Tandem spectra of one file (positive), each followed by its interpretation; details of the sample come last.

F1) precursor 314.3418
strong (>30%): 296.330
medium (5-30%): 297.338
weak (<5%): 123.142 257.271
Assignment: Composition C20H44NO+; not identified further. Retention 48.9 min.
Peak assignments: 296.330 C20H42N+
Chance of each structure for C20H43NO [M+H]+: Paecilaminol, CCC(C)CC(C)CCCCCCCCCCC(O)C(C)N 0.10; 18-(ethylamino)octadecan-7-ol, CCCCCCC(O)CCCCCCCCCCCNCC 0.05; 18-(dimethylamino)octadecan-7-ol, CCCCCCC(O)CCCCCCCCCCCN(C)C 0.04; something else 0.81

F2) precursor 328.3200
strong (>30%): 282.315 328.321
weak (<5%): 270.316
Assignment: Composition C20H42NO2+; not identified further. Likely class: Carboxylic acids and derivatives. Retention 49.6 min.
Peak assignments: 328.321 C20H42NO2+ (precursor); 282.315 C19H40N+
Chance of each structure for C20H41NO2 [M+H]+: 2-aminoicosanoic acid, CCCCCCCCCCCCCCCCCCC(N)C(=O)O 0.30; 2-(decylamino)decanoic acid, CCCCCCCCCCNC(CCCCCCCC)C(=O)O 0.09; 2-(butylamino)hexadecanoic acid, CCCCCCCCCCCCCCC(NCCCC)C(=O)O 0.07; something else 0.54

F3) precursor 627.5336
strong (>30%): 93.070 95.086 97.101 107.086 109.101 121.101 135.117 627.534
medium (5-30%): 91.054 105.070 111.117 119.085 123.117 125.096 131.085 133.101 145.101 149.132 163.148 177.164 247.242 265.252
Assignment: C41H71O4+; most likely C41H72O5 as [M+H-H2O]+. No structure assigned. Likely class: Glycerolipids. Retention 49.9 min.
Peak assignments: 627.534 C41H71O4+ (precursor); 265.252 C18H33O+; 247.242 C18H31+; 177.164 C13H21+; 163.148 C12H19+; 149.132 C11H17+; 145.101 C11H13+; 135.117 C10H15+; 133.101 C10H13+; 131.085 C10H11+; 125.096 C8H13O+; 123.117 C9H15+; 121.101 C9H13+; 119.085 C9H11+; 111.117 C8H15+; 109.101 C8H13+; 107.086 C8H11+; 105.070 C8H9+; 97.101 C7H13+; 95.086 C7H11+; 93.070 C7H9+; 91.054 C7H7+

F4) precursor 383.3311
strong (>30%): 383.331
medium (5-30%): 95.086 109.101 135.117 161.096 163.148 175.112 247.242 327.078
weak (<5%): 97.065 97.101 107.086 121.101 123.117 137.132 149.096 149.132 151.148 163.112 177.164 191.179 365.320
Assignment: Level 2: C27H42O | [M+H]+ | CC(C)CCCC(C)C1CCC2C3=CC=C4CC(=O)CCC4(C)C3CCC21C Alternative with the same formula: Cholest-4,6-Dien-3-One (CC(C)CCCC(C)C1CCC2C3C=CC4=CC(=O)CCC4(C)C3CCC12C). Retention 50.4 min.
Peak assignments: 383.331 C27H43O+ (precursor); 365.320 C27H41+; 247.242 C18H31+; 191.179 C14H23+; 177.164 C13H21+; 175.112 C12H15O+; 163.148 C12H19+; 163.112 C11H15O+; 161.096 C11H13O+; 151.148 C11H19+; 149.132 C11H17+; 149.096 C10H13O+; 137.132 C10H17+; 135.117 C10H15+; 123.117 C9H15+; 121.101 C9H13+; 109.101 C8H13+; 107.086 C8H11+; 97.065 C6H9O+; 95.086 C7H11+

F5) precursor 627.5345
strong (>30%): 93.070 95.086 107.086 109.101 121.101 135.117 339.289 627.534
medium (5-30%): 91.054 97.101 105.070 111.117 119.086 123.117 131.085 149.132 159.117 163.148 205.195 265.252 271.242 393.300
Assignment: C41H71O4+; most likely C41H72O5 as [M+H-H2O]+. No structure assigned. Likely class: Glycerolipids. Retention 51.0 min.
Peak assignments: 627.534 C41H71O4+ (precursor); 393.300 C24H41O4+; 339.289 C21H39O3+; 271.242 C20H31+; 265.252 C18H33O+; 205.195 C15H25+; 163.148 C12H19+; 159.117 C12H15+; 149.132 C11H17+; 135.117 C10H15+; 131.085 C10H11+; 123.117 C9H15+; 121.101 C9H13+; 119.086 C9H11+; 111.117 C8H15+; 109.101 C8H13+; 107.086 C8H11+; 105.070 C8H9+; 97.101 C7H13+; 95.086 C7H11+; 93.070 C7H9+; 91.054 C7H7+

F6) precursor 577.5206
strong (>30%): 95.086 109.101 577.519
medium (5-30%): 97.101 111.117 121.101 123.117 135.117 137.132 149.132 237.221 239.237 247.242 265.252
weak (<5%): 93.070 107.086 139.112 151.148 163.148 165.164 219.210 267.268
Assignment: Composition C37H69O4+; not identified further. Likely class: Glycerolipids. Retention 51.3 min.
Peak assignments: 577.519 C37H69O4+ (precursor); 267.268 C18H35O+; 265.252 C18H33O+; 247.242 C18H31+; 239.237 C16H31O+; 237.221 C16H29O+; 219.210 C16H27+; 165.164 C12H21+; 163.148 C12H19+; 151.148 C11H19+; 149.132 C11H17+; 139.112 C9H15O+; 137.132 C10H17+; 135.117 C10H15+; 123.117 C9H15+; 121.101 C9H13+; 111.117 C8H15+; 109.101 C8H13+; 107.086 C8H11+; 97.101 C7H13+; 95.086 C7H11+; 93.070 C7H9+

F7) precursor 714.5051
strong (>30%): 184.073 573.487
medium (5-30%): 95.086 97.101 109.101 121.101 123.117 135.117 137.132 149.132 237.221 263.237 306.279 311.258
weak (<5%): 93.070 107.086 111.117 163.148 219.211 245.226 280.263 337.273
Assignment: Composition C39H73NO8P+; not identified further. Likely class: Glycerophospholipids. Retention 51.9 min.
Peak assignments: 573.487 C37H65O4+; 337.273 C21H37O3+; 311.258 C19H35O3+; 306.279 C20H36NO+; 280.263 C18H34NO+; 263.237 C18H31O+; 237.221 C16H29O+; 219.211 C16H27+; 184.073 C5H15NO4P+; 149.132 C11H17+; 137.132 C10H17+; 135.117 C10H15+; 123.117 C9H15+; 121.101 C9H13+; 109.101 C8H13+; 107.086 C8H11+; 97.101 C7H13+; 95.086 C7H11+

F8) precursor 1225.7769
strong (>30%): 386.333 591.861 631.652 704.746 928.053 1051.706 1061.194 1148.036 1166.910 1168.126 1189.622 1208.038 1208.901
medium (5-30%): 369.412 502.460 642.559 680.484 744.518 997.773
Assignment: No annotation. Retention 52.4 min.

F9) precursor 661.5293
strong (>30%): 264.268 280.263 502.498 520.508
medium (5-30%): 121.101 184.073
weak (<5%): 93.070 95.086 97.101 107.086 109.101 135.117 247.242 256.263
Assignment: Composition C36H74N2O6P+; not identified further. Likely class: Organic phosphoric acids and derivatives. Retention 52.7 min.
Peak assignments: 520.508 C34H66NO2+; 502.498 C34H64NO+; 280.263 C18H34NO+; 264.268 C18H34N+; 184.073 C5H15NO4P+; 135.117 C10H15+; 121.101 C9H13+

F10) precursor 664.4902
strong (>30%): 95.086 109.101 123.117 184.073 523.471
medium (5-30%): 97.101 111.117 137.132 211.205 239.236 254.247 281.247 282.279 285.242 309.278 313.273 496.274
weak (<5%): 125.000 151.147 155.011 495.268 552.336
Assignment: Composition C35H71NO8P+; not identified further. Likely class: Glycerophospholipids. Retention 53.2 min.
Peak assignments: 523.471 C33H63O4+; 313.273 C19H37O3+; 309.278 C20H37O2+; 285.242 C17H33O3+; 282.279 C18H36NO+; 281.247 C18H33O2+; 254.247 C16H32NO+; 239.236 C16H31O+; 211.205 C14H27O+; 184.073 C5H15NO4P+; 137.132 C10H17+; 123.117 C9H15+; 111.117 C8H15+; 109.101 C8H13+; 97.101 C7H13+; 95.086 C7H11+

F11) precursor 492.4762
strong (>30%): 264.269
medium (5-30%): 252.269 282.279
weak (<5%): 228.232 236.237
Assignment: [M+H-H2O]+ of Cer 18:1;O2/14:0, C32H63NO3 (rule-based lipid annotation). Retention 53.4 min.
Peak assignments: 282.279 C18H36NO+; 264.269 C18H34N+; 252.269 C17H34N+

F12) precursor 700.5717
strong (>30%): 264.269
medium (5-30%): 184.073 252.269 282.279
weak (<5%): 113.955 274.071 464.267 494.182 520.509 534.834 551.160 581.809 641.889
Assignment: hexosylceramide; HexCer 18:1;O2/16:0; C40H77NO8; [M+H]+. Retention 53.5 min.
Peak assignments: 520.509 C34H66NO2+; 282.279 C18H36NO+; 264.269 C18H34N+; 252.269 C17H34N+

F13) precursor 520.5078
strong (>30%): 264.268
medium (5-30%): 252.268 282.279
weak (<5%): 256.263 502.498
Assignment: Level 3: Cer 18:1;O2/16:0 | C34H67NO3 | [M+H-H2O]+. Retention 53.6 min.
Peak assignments: 282.279 C18H36NO+; 264.268 C18H34N+; 252.268 C17H34N+

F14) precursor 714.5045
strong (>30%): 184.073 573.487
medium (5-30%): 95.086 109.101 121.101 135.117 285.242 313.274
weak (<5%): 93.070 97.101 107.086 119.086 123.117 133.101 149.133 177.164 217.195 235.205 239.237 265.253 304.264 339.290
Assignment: Composition C39H73NO8P+; not identified further. Likely class: Glycerophospholipids. Retention 53.6 min.
Peak assignments: 573.487 C37H65O4+; 313.274 C19H37O3+; 285.242 C17H33O3+; 265.253 C18H33O+; 184.073 C5H15NO4P+; 177.164 C13H21+; 135.117 C10H15+; 121.101 C9H13+; 109.101 C8H13+; 95.086 C7H11+; 93.070 C7H9+

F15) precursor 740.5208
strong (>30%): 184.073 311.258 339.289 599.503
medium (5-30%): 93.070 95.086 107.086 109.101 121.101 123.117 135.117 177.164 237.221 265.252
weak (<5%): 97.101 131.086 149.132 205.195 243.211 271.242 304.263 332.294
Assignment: Composition C41H75NO8P+; not identified further. Likely class: Glycerophospholipids. Retention 54.1 min.
Peak assignments: 599.503 C39H67O4+; 339.289 C21H39O3+; 311.258 C19H35O3+; 304.263 C20H34NO+; 265.252 C18H33O+; 237.221 C16H29O+; 205.195 C15H25+; 184.073 C5H15NO4P+; 177.164 C13H21+; 149.132 C11H17+; 135.117 C10H15+; 123.117 C9H15+; 121.101 C9H13+; 109.101 C8H13+; 107.086 C8H11+; 97.101 C7H13+; 95.086 C7H11+; 93.070 C7H9+

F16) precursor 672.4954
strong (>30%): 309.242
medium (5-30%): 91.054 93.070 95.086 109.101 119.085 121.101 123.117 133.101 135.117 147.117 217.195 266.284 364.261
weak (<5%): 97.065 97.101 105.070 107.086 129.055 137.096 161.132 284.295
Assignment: C37H71NO7P+; most likely C37H70NO7P as [M+H]+. No structure assigned. Likely class: Glycerophospholipids. Retention 54.6 min.
Peak assignments: 309.242 C19H33O3+; 266.284 C18H36N+; 217.195 C16H25+; 147.117 C11H15+; 135.117 C10H15+; 133.101 C10H13+; 123.117 C9H15+; 121.101 C9H13+; 119.085 C9H11+; 109.101 C8H13+; 107.086 C8H11+; 97.101 C7H13+; 95.086 C7H11+; 93.070 C7H9+; 91.054 C7H7+

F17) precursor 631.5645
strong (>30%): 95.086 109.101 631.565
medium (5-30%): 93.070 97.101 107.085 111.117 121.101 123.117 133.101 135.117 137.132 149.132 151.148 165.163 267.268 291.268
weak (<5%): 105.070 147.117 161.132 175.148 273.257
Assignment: Best ion formula, uncertain: C41H75O4+. Retention 54.6 min.
Peak assignments: 631.565 C41H75O4+ (precursor); 291.268 C20H35O+; 273.257 C20H33+; 267.268 C18H35O+; 175.148 C13H19+; 165.163 C12H21+; 161.132 C12H17+; 151.148 C11H19+; 149.132 C11H17+; 147.117 C11H15+; 137.132 C10H17+; 135.117 C10H15+; 133.101 C10H13+; 123.117 C9H15+; 121.101 C9H13+; 111.117 C8H15+; 109.101 C8H13+; 107.085 C8H11+; 105.070 C8H9+; 97.101 C7H13+; 95.086 C7H11+; 93.070 C7H9+

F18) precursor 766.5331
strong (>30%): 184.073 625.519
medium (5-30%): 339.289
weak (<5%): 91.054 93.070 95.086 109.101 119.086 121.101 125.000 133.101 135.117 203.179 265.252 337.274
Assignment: Composition C43H77NO8P+; not identified further. Likely class: Glycerophospholipids. Retention 54.9 min.
Peak assignments: 625.519 C41H69O4+; 339.289 C21H39O3+; 184.073 C5H15NO4P+; 95.086 C7H11+

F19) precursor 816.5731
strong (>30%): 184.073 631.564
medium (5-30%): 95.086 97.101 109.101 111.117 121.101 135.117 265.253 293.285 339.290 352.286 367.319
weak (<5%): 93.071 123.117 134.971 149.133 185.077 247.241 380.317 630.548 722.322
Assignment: phosphatidylserine; PS 38:2; C44H82NO10P; [M+H]+. Retention 55.1 min.
Peak assignments: 631.564 C41H75O4+; 367.319 C23H43O3+; 352.286 C21H38NO3+; 339.290 C21H39O3+; 293.285 C20H37O+; 265.253 C18H33O+; 135.117 C10H15+; 123.117 C9H15+; 121.101 C9H13+; 111.117 C8H15+; 109.101 C8H13+; 97.101 C7H13+; 95.086 C7H11+

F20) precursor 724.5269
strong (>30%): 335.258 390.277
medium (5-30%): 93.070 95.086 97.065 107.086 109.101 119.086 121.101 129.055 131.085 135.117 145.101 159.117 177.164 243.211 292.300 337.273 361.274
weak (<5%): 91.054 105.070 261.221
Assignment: Composition C41H75NO7P+; not identified further. Likely class: Glycerophospholipids. Retention 55.7 min.
Peak assignments: 361.274 C23H37O3+; 337.273 C21H37O3+; 335.258 C21H35O3+; 292.300 C20H38N+; 261.221 C18H29O+; 243.211 C18H27+; 177.164 C13H21+; 159.117 C12H15+; 145.101 C11H13+; 135.117 C10H15+; 131.085 C10H11+; 129.055 C6H9O3+; 121.101 C9H13+; 119.086 C9H11+; 109.101 C8H13+; 107.086 C8H11+; 105.070 C8H9+; 97.065 C6H9O+; 95.086 C7H11+; 93.070 C7H9+; 91.054 C7H7+

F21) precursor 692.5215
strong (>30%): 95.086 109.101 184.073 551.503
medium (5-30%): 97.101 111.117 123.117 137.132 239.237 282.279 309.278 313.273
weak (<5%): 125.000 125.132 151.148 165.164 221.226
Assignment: Composition C37H75NO8P+; not identified further. Likely class: Glycerophospholipids. Retention 56.4 min.
Peak assignments: 551.503 C35H67O4+; 313.273 C19H37O3+; 309.278 C20H37O2+; 282.279 C18H36NO+; 239.237 C16H31O+; 221.226 C16H29+; 184.073 C5H15NO4P+; 151.148 C11H19+; 137.132 C10H17+; 123.117 C9H15+; 111.117 C8H15+; 109.101 C8H13+; 97.101 C7H13+; 95.086 C7H11+

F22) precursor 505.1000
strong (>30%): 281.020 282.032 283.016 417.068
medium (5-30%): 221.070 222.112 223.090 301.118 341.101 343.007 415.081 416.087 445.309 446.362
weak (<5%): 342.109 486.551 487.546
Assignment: Unassigned. Retention 56.5 min.

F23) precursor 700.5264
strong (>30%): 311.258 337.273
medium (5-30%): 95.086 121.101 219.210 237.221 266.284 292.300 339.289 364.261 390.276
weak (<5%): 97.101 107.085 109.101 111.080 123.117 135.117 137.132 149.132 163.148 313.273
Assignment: [M+H]+ of C39H74NO7P. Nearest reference: PE O-34:3; the fit is partial. (ether phosphatidylethanolamine). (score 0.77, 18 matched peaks). Retention 56.6 min.
Peak assignments: 339.289 C21H39O3+; 337.273 C21H37O3+; 313.273 C19H37O3+; 311.258 C19H35O3+; 266.284 C18H36N+; 163.148 C12H19+; 149.132 C11H17+; 137.132 C10H17+; 135.117 C10H15+; 123.117 C9H15+; 121.101 C9H13+; 109.101 C8H13+; 107.085 C8H11+; 97.101 C7H13+; 95.086 C7H11+

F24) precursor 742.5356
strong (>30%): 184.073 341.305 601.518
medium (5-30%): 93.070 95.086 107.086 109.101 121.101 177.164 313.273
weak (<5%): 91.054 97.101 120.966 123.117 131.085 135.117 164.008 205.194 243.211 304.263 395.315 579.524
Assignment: Composition C41H77NO8P+; not identified further. Likely class: Glycerophospholipids. Retention 56.9 min.
Peak assignments: 601.518 C39H69O4+; 341.305 C21H41O3+; 313.273 C19H37O3+; 304.263 C20H34NO+; 184.073 C5H15NO4P+; 177.164 C13H21+; 135.117 C10H15+; 123.117 C9H15+; 121.101 C9H13+; 109.101 C8H13+; 107.086 C8H11+; 97.101 C7H13+; 95.086 C7H11+; 93.070 C7H9+

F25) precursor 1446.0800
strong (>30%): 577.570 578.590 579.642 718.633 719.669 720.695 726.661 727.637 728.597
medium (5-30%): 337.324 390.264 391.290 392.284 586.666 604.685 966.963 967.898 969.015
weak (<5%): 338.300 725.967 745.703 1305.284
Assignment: No annotation. Retention 57.0 min.

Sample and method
Sample origin: Homo sapiens
Mass spectrometer: LTQ Orbitrap Velos
Run details: treatment: mock infection; method: lipidomics, positive mode, LTQ Orbitrap Velos, HSS T3 column; material: primary human airway epithelial cells; extract: MPLEx chloroform/methanol, organic phase; time: 36 h
Title: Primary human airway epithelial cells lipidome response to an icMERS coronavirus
